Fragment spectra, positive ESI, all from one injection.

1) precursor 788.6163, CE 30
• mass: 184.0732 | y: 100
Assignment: C44H87NO8P+; most likely C44H86NO8P as [M+H]+. No structure assigned. Class: Glycerophospholipids. (p = 0.99). Elutes at 15.0 min.
Peak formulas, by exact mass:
  184.0732 C5H15NO4P+

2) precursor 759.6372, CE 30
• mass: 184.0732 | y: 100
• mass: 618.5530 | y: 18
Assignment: SM 38:1;O2, C43H87N2O6P, [M+H]+; sphingomyelin by its class-specific fragments. Only the total of carbons and double bonds is known. Elutes at 15.0 min.
Peak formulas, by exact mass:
  184.0732 C5H15NO4P+

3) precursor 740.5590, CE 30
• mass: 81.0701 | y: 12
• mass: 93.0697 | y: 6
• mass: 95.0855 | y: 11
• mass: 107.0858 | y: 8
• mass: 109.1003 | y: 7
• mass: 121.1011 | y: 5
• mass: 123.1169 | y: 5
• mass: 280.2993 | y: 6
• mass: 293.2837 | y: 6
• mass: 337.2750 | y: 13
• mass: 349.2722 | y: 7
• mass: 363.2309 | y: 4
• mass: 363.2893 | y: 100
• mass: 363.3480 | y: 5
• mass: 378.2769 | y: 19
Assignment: The ion is C42H79NO7P+. Class: Glycerophospholipids. (p = 1.00). Elutes at 15.0 min.
Peak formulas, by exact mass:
  81.0701 C6H9+
  93.0697 C7H9+
  95.0855 C7H11+
  107.0858 C8H11+
  109.1003 C8H13+
  121.1011 C9H13+
  123.1169 C9H15+
  280.2993 C19H38N+
  293.2837 C20H37O+
  337.2750 C24H35N+•
  349.2722 C22H37O3+
  363.2309 C25H31O2+
  363.2893 C23H39O3+
  378.2769 C19H41NO4P+

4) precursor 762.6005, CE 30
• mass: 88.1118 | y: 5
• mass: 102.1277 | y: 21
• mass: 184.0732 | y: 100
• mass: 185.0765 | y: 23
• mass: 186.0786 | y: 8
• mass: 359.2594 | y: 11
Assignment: [M+H]+ of PC 34:0, C42H84NO8P (rule-based lipid annotation). Sum composition; the individual chains are not resolved. Elutes at 15.0 min.
Peak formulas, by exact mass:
  88.1118 C5H14N+
  102.1277 C6H16N+
  184.0732 C5H15NO4P+
  359.2594 C26H33N+•

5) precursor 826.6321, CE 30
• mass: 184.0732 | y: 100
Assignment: C47H89NO8P+; most likely C47H88NO8P as [M+H]+. No structure assigned. Class: Glycerophospholipids. (p = 0.99). Elutes at 15.0 min.
Peak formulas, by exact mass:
  184.0732 C5H15NO4P+

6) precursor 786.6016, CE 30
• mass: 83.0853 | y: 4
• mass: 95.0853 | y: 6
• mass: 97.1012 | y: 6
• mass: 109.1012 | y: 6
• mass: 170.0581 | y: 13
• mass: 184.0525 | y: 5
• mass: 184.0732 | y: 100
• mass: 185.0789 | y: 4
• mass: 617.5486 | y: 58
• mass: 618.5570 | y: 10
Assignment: Level 3: PC 36:2 | C44H84NO8P | [M+H]+. Sum composition; the individual chains are not resolved. Elutes at 15.0 min.
Peak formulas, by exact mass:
  83.0853 C6H11+
  95.0853 C7H11+
  97.1012 C7H13+
  109.1012 C8H13+
  170.0581 C4H13NO4P+
  184.0732 C5H15NO4P+
  617.5486 C40H73O4+ (C4H12NO4P lost)
  618.5570 C36H77NO4P+ (C8H8O4 lost)

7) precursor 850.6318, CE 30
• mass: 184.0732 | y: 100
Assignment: C49H89NO8P+; most likely C49H88NO8P as [M+H]+. No structure assigned. Class: Glycerophospholipids. (p = 0.93). Elutes at 15.0 min.
Peak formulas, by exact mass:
  184.0732 C5H15NO4P+

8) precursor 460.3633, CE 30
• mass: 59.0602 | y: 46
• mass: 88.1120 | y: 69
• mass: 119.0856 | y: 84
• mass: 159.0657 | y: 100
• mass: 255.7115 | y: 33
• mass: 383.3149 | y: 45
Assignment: The ion is C25H50NO6+. (p = 0.96). Elutes at 15.0 min.
Peak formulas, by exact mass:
  119.0856 C9H11+
  159.0657 C7H11O4+
  383.3149 C23H43O4+ (C2H7NO2 lost)

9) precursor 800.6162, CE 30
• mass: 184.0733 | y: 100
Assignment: C45H87NO8P+; most likely C45H86NO8P as [M+H]+. No structure assigned. Class: Glycerophospholipids. (p = 0.98). Elutes at 15.0 min.
Peak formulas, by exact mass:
  184.0733 C5H15NO4P+

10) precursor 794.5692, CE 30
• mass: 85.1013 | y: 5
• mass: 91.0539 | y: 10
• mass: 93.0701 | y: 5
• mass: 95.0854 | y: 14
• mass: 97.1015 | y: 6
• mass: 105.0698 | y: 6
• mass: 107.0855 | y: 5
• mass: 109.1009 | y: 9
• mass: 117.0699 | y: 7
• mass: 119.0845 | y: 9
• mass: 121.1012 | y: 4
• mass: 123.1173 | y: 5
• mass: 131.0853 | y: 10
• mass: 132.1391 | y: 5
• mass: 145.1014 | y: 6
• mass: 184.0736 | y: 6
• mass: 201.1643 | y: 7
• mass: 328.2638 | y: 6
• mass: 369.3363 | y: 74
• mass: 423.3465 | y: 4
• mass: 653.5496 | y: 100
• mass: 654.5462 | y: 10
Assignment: The ion is C45H81NO8P+. Class: Glycerophospholipids. (p = 1.00). Elutes at 15.0 min.
Peak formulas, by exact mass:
  85.1013 C6H13+
  91.0539 C7H7+
  93.0701 C7H9+
  95.0854 C7H11+
  97.1015 C7H13+
  105.0698 C8H9+
  107.0855 C8H11+
  109.1009 C8H13+
  117.0699 C9H9+
  119.0845 C9H11+
  121.1012 C9H13+
  123.1173 C9H15+
  131.0853 C10H11+
  145.1014 C11H13+
  184.0736 C5H15NO4P+
  201.1643 C15H21+
  328.2638 C22H34NO+
  369.3363 C23H45O3+
  423.3465 C26H47O4+
  653.5496 C43H73O4+ (C2H8NO4P lost)
  654.5462 C42H72NO4+ (C3H9O4P lost)

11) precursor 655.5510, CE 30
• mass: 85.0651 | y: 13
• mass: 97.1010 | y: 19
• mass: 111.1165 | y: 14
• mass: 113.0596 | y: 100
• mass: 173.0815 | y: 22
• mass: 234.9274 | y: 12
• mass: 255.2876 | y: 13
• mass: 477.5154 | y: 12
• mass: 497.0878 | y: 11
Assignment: C39H75O7+; most likely C39H74O7 as [M+H]+. No structure assigned. This ion alone may not settle the call. (p = 0.90). Elutes at 15.0 min.
Peak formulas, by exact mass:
  85.0651 C5H9O+
  97.1010 C7H13+
  111.1165 C8H15+
  113.0596 C6H9O2+
  173.0815 C8H13O4+

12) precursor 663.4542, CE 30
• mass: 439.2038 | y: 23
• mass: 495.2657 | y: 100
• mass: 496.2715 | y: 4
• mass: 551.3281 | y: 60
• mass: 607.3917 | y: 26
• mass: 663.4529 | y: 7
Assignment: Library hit: Tris(2,4-di-tert-butylphenyl)phosphate; C42H63O4P; [M+H]+; C(C)(C)(C)c1cc(C(C)(C)C)ccc1OP(=O)(Oc1ccc(C(C)(C)C)cc1C(C)(C)C)Oc1ccc(C(C)(C)C)cc1C(C)(C)C. Class: Organic phosphoric acids and derivatives. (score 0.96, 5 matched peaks). Elutes at 15.0 min.
Peak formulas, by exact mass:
  439.2038 C26H32O4P+
  495.2657 C30H40O4P+ (C12H24 lost)
  551.3281 C34H48O4P+ (C8H16 lost)
  607.3917 C38H56O4P+ (C4H8 lost)
  663.4529 C42H64O4P+ (precursor)

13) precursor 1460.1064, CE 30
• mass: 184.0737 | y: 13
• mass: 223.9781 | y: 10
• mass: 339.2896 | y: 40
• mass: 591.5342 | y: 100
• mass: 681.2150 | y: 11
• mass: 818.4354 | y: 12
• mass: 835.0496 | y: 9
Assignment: No confident match or formula. Elutes at 15.0 min.

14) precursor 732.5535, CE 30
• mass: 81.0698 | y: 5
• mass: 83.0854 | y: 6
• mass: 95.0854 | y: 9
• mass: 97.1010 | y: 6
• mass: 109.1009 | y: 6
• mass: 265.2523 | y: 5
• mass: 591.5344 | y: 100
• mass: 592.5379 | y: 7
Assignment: phosphatidylethanolamine; PE 35:1; C40H78NO8P; [M+H]+. Sum composition; the individual chains are not resolved. Elutes at 15.0 min.
Peak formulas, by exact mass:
  81.0698 C6H9+
  83.0854 C6H11+
  95.0854 C7H11+
  97.1010 C7H13+
  109.1009 C8H13+
  265.2523 C18H33O+
  591.5344 C38H71O4+ (C2H8NO4P lost)

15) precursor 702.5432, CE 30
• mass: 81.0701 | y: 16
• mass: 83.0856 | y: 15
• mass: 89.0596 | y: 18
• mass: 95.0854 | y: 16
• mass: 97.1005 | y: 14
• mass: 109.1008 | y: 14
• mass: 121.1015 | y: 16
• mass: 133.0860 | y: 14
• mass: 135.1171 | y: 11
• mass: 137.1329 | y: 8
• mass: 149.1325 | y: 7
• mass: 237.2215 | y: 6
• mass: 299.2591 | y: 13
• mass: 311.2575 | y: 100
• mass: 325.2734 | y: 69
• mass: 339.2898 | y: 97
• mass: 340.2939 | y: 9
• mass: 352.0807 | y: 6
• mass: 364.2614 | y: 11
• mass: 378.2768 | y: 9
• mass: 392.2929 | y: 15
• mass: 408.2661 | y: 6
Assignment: The ion is C39H77NO7P+. Class: Glycerophospholipids. (p = 1.00). Elutes at 15.1 min.
Peak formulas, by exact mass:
  81.0701 C6H9+
  83.0856 C6H11+
  95.0854 C7H11+
  97.1005 C7H13+
  109.1008 C8H13+
  121.1015 C9H13+
  135.1171 C10H15+
  137.1329 C10H17+
  149.1325 C11H17+
  237.2215 C16H29O+
  311.2575 C19H35O3+
  325.2734 C20H37O3+
  364.2614 C18H39NO4P+
  378.2768 C19H41NO4P+
  392.2929 C20H43NO4P+

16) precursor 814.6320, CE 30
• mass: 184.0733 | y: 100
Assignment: C46H89NO8P+; most likely C46H88NO8P as [M+H]+. No structure assigned. Class: Glycerophospholipids. (p = 0.95). Elutes at 15.1 min.
Peak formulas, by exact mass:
  184.0733 C5H15NO4P+

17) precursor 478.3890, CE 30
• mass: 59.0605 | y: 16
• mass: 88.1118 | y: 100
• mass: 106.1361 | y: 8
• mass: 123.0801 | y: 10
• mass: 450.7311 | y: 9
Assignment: The ion is C29H52NO4+. Class: Steroids and steroid derivatives. (p = 0.91). Elutes at 15.1 min.
Peak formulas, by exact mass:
  88.1118 C5H14N+
  123.0801 C8H11O+

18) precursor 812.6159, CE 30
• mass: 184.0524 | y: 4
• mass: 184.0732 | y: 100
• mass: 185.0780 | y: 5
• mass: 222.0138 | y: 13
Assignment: [M+H]+ of PC 38:3, C46H86NO8P (rule-based lipid annotation). Sum composition; the individual chains are not resolved. Elutes at 15.1 min.
Peak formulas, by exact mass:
  184.0732 C5H15NO4P+

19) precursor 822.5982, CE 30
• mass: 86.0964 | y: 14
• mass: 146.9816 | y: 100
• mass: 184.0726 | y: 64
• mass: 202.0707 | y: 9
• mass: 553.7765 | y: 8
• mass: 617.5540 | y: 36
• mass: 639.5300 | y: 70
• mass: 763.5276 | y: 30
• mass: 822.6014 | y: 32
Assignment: Best ion formula, uncertain: C45H86NNaO8P+. Elutes at 15.1 min.
Peak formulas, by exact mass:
  86.0964 C5H12N+
  146.9816 C2H5NaO4P+
  202.0707 C8H12NO5+
  822.6014 C45H86NNaO8P+ (precursor)

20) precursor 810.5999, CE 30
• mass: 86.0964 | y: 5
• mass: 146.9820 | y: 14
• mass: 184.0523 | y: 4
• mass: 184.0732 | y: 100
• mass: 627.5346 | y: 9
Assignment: The ion is C44H86NNaO8P+. Class: Glycerophospholipids. (p = 0.95). Elutes at 15.1 min.
Peak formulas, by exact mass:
  86.0964 C5H12N+
  146.9820 C2H5NaO4P+
  627.5346 C41H71O4+ (C3H15NNaO4P lost)

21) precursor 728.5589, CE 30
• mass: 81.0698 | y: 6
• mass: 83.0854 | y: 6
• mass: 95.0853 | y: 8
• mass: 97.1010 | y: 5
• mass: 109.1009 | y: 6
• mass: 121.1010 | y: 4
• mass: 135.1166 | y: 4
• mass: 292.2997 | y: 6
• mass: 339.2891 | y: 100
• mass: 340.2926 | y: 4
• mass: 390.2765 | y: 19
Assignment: C41H79NO7P+; most likely C41H78NO7P as [M+H]+. No structure assigned. Class: Glycerophospholipids. (p = 0.98). Elutes at 15.1 min.
Peak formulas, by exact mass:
  81.0698 C6H9+
  83.0854 C6H11+
  95.0853 C7H11+
  97.1010 C7H13+
  109.1009 C8H13+
  121.1010 C9H13+
  135.1166 C10H15+
  292.2997 C20H38N+
  339.2891 C21H39O3+
  390.2765 C20H41NO4P+

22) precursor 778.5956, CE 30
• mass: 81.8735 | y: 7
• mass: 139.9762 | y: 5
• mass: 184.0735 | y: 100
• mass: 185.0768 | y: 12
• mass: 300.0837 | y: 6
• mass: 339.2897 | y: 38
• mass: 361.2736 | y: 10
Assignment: C42H85NO9P+; most likely C42H84NO9P as [M+H]+. No structure assigned. Class: Glycerophospholipids. (p = 0.93). Elutes at 15.1 min.
Peak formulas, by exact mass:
  184.0735 C5H15NO4P+
  300.0837 C9H19NO8P+
  339.2897 C21H39O3+
  361.2736 C23H37O3+

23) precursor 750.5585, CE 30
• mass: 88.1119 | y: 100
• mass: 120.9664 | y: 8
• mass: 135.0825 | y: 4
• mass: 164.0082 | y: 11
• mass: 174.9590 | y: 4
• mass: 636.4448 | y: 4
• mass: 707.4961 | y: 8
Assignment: No annotation. Elutes at 15.1 min.

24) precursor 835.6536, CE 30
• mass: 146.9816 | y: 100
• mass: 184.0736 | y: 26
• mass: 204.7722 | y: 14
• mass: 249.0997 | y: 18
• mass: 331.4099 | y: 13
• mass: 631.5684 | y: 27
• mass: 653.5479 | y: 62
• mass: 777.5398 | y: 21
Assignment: Not annotated. Elutes at 15.1 min.

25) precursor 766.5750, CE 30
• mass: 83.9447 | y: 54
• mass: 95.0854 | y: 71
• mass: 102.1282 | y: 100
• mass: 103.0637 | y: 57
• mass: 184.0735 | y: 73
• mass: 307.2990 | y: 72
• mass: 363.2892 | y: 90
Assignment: ether phosphatidylcholine; PC O-36:5; C44H80NO7P; [M+H]+. Elutes at 15.1 min.
Peak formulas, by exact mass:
  95.0854 C7H11+
  102.1282 C6H16N+
  184.0735 C5H15NO4P+
  307.2990 C21H39O+
  363.2892 C23H39O3+

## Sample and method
MS platform: Thermo Orbitrap ID-X Tribrid
Sample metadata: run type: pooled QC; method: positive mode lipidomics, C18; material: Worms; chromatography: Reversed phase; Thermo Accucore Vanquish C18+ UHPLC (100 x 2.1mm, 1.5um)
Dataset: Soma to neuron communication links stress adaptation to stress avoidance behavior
